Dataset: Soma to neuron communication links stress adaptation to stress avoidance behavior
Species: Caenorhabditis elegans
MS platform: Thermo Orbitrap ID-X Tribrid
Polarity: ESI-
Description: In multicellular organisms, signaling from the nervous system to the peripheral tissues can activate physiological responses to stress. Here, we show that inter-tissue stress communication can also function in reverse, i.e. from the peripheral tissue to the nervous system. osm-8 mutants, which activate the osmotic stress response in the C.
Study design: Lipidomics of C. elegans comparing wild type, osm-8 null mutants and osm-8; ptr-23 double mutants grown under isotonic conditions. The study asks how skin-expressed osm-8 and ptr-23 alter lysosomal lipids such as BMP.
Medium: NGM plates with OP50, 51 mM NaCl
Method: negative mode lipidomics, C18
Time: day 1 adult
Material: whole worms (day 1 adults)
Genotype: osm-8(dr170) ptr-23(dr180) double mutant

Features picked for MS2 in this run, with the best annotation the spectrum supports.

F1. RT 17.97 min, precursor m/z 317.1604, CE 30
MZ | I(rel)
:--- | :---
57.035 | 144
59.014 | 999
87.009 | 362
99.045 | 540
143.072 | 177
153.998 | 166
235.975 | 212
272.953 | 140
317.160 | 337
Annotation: Fragments: 143.072 C7H11O3-, 99.045 C5H7O2-, 87.009 C3H3O3-, 59.014 C2H3O2-, 57.035 C3H5O-. Best ion formula, uncertain: C15H25O7-. Estimated probability 0.84.

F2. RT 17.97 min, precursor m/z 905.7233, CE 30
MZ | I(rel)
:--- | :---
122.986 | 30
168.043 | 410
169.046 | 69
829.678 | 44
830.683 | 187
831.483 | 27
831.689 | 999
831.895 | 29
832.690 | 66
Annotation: No confident match or formula.

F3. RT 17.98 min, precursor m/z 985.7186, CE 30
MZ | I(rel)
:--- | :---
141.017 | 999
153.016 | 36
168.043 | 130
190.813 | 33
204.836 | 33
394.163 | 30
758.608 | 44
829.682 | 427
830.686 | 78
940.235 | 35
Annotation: No confident match or formula.

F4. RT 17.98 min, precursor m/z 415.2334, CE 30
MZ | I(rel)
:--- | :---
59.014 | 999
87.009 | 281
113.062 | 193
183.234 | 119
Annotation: Peaks explained: 113.062 C6H9O2-, 87.009 C3H3O3-, 59.014 C2H3O2-. Ion formula C21H35O8-; adduct and structure open. Estimated probability 0.93.

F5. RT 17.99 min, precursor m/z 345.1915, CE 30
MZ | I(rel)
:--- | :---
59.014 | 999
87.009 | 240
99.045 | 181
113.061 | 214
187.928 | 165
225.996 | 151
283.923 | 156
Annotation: Peaks explained: 113.061 C6H9O2-, 99.045 C5H7O2-, 87.009 C3H3O3-, 59.014 C2H3O2-. Ion formula C17H29O7-; adduct and structure open. Estimated probability 0.98.

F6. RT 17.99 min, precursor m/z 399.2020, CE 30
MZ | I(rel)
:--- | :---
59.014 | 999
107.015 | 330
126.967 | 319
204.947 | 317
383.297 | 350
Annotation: Ion formula C20H31O8-; adduct and structure open. Estimated probability 0.94.

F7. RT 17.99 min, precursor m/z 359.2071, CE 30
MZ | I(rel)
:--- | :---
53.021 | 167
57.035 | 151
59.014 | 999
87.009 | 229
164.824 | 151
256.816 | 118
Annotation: Assigned ions: 87.009 C3H3O3-, 59.014 C2H3O2-, 57.035 C3H5O-. Ion formula C18H31O7-; adduct and structure open. Estimated probability 0.98.

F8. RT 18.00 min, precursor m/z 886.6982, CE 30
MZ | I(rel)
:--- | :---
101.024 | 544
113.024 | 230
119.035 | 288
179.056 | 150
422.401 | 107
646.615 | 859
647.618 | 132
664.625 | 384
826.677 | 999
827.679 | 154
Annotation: Fragments: 826.677 C48H92NO9-, 646.615 C42H80NO3-. Likely formula C48H93NO9 ([M+CH3COO]-, ion C50H96NO11-). Estimated probability 0.97.

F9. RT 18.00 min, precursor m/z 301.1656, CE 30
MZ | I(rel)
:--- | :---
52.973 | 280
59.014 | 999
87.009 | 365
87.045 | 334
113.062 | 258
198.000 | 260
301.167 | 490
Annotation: Fragments: 87.045 C4H7O2-, 87.009 C3H3O3-, 59.014 C2H3O2-. Ion formula C15H25O6-; adduct and structure open. Estimated probability 0.99.

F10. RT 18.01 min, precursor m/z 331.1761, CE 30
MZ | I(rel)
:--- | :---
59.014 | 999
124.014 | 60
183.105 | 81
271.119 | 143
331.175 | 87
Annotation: Fragment formulas: 271.119 C13H19O6-, 59.014 C2H3O2-. Ion formula C16H27O7-; adduct and structure open. Estimated probability 0.98.

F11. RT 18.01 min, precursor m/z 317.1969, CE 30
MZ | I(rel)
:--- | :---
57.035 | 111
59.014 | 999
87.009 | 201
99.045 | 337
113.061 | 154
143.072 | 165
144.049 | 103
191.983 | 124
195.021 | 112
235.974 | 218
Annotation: Ion formula C16H29O6-; adduct and structure open. Estimated probability 0.98.

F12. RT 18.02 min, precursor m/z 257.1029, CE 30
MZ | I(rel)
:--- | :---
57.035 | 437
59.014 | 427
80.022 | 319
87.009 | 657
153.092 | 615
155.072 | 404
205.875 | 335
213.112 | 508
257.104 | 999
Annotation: Peaks explained: 153.092 C9H13O2-, 87.009 C3H3O3-, 59.014 C2H3O2-, 57.035 C3H5O-. Ion formula C12H17O6-; adduct and structure open. Estimated probability 0.99.

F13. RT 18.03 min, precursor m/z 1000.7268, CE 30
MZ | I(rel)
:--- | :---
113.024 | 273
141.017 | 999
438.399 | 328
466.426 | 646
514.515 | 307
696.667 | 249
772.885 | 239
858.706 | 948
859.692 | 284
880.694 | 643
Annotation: Unknown.

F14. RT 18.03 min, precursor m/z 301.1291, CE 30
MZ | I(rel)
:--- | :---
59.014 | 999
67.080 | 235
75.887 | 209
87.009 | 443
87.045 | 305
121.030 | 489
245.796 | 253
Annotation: Fragment formulas: 121.030 C7H5O2-, 59.014 C2H3O2-. Ion formula C14H21O7-; adduct and structure open. Estimated probability 0.95.

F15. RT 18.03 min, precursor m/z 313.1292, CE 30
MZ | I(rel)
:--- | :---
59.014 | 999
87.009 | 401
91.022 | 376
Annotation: Ion formula C15H21O7-; adduct and structure open. This ion alone may not settle the call. Estimated probability 0.93.

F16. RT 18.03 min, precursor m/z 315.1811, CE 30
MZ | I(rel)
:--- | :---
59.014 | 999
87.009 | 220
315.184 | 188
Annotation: Peaks explained: 87.009 C3H3O3-, 59.014 C2H3O2-. Ion formula C16H27O6-; adduct and structure open. Estimated probability 0.99.

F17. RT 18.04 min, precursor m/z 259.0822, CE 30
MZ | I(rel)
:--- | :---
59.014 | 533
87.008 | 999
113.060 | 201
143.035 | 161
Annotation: Assigned ions: 113.060 C6H9O2-, 87.008 C3H3O3-, 59.014 C2H3O2-. Ion formula C11H15O7-; adduct and structure open. Estimated probability 0.99.

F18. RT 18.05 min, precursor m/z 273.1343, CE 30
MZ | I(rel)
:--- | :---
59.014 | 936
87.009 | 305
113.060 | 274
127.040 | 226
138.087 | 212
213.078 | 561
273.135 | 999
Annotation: Fragment formulas: 87.009 C3H3O3-, 59.014 C2H3O2-. Ion formula C13H21O6-; adduct and structure open. Estimated probability 1.00.

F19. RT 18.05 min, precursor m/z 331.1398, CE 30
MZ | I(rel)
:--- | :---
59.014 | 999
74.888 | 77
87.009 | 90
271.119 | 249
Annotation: Peaks explained: 271.119 C13H19O6-, 87.009 C3H3O3-, 59.014 C2H3O2-. Ion formula C15H23O8-; adduct and structure open. Estimated probability 0.99.

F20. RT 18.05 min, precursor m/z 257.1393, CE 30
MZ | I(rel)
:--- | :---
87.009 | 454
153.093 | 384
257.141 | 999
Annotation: Main product ions: 153.093 C9H13O2-, 87.009 C3H3O3-. Ion formula C13H21O5-; adduct and structure open. Estimated probability 0.95.

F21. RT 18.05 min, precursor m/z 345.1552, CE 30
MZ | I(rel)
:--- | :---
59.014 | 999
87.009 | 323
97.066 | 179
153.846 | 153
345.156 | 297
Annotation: Assigned ions: 97.066 C6H9O-, 87.009 C3H3O3-, 59.014 C2H3O2-. Ion formula C16H25O8-; adduct and structure open. Estimated probability 0.92.

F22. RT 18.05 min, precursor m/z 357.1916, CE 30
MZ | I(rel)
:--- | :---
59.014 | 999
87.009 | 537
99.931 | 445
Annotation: Main product ions: 87.009 C3H3O3-, 59.014 C2H3O2-. Ion formula C18H29O7-; adduct and structure open. Estimated probability 0.91.

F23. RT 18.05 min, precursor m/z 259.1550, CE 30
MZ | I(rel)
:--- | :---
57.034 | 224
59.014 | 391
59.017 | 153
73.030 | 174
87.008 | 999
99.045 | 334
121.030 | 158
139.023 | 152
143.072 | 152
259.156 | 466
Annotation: Main product ions: 99.045 C5H7O2-, 87.008 C3H3O3-, 59.014 C2H3O2-, 57.034 C3H5O-. Ion formula C13H23O5-; adduct and structure open. Estimated probability 1.00.

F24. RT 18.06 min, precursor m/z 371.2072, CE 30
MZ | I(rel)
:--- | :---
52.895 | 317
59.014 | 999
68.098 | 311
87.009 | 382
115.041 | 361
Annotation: Ion formula C19H31O7-; adduct and structure open. Estimated probability 0.93.

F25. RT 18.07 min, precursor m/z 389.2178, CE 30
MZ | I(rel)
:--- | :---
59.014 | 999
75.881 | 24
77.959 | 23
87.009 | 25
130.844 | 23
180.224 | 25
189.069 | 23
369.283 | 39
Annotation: Ion formula C19H33O8-; adduct and structure open. Estimated probability 0.95.

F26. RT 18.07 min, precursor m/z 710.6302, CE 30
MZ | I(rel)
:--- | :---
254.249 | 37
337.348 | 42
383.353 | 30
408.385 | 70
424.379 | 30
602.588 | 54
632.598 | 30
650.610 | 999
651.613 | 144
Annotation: Main product ions: 650.610 C41H80NO4-, 602.588 C40H76NO2-, 408.385 C26H50NO2-. Ion formula C43H84NO6-; adduct and structure open. Estimated probability 1.00.

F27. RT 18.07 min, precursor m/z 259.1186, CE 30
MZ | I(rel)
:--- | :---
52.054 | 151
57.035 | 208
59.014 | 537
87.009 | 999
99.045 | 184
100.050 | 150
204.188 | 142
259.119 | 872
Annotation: Ion formula C12H19O6-; adduct and structure open. Estimated probability 0.99.

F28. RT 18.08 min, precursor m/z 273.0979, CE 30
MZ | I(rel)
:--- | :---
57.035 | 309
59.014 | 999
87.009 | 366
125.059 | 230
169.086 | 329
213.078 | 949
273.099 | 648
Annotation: Peaks explained: 169.086 C9H13O3-, 87.009 C3H3O3-, 59.014 C2H3O2-, 57.035 C3H5O-. Ion formula C12H17O7-; adduct and structure open. Estimated probability 0.99.

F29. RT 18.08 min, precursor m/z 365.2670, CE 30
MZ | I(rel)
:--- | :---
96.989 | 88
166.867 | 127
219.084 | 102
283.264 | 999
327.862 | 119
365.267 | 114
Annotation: No annotation.

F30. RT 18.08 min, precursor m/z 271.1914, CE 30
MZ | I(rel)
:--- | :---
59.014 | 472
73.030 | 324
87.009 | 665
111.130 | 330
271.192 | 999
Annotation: Peaks explained: 87.009 C3H3O3-, 73.030 C3H5O2-, 59.014 C2H3O2-. Ion formula C15H27O4-; adduct and structure open. Estimated probability 0.95.

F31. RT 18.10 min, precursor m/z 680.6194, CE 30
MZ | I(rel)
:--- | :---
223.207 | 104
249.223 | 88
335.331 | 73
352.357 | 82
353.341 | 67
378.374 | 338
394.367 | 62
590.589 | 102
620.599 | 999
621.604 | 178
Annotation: Fragment formulas: 620.599 C40H78NO3-, 378.374 C25H48NO-. Ion formula C42H82NO5-; adduct and structure open. Estimated probability 1.00.

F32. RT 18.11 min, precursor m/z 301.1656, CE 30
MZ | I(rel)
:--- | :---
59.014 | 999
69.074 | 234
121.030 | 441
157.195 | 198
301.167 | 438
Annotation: Main product ions: 121.030 C7H5O2-, 59.014 C2H3O2-. Ion formula C15H25O6-; adduct and structure open. Estimated probability 0.92.

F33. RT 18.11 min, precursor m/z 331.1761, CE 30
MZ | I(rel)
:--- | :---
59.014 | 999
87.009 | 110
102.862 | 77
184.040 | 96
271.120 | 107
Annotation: Peaks explained: 87.009 C3H3O3-, 59.014 C2H3O2-. Ion formula C16H27O7-; adduct and structure open. Estimated probability 0.98.

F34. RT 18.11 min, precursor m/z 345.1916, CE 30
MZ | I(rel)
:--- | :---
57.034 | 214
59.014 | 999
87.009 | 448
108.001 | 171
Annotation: Assigned ions: 87.009 C3H3O3-, 59.014 C2H3O2-, 57.034 C3H5O-. Ion formula C17H29O7-; adduct and structure open. Estimated probability 0.98.

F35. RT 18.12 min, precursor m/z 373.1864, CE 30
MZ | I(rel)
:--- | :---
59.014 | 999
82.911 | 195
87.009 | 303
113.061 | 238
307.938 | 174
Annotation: Main product ions: 113.061 C6H9O2-, 87.009 C3H3O3-, 59.014 C2H3O2-. Ion formula C18H29O8-; adduct and structure open. Estimated probability 0.91.

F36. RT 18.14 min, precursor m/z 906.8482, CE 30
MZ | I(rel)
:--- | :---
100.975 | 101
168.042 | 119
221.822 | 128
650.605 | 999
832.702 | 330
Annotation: Not annotated.

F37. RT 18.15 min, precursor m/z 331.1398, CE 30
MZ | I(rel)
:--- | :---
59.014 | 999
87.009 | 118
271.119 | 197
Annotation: Fragment formulas: 271.119 C13H19O6-, 59.014 C2H3O2-. Ion formula C15H23O8-; adduct and structure open. Estimated probability 0.99.

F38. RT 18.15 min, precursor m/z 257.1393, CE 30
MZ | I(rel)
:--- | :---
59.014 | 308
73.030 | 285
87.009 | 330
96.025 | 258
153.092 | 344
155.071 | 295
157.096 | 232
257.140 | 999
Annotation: Peaks explained: 153.092 C9H13O2-, 87.009 C3H3O3-. Ion formula C13H21O5-; adduct and structure open. Estimated probability 0.96.
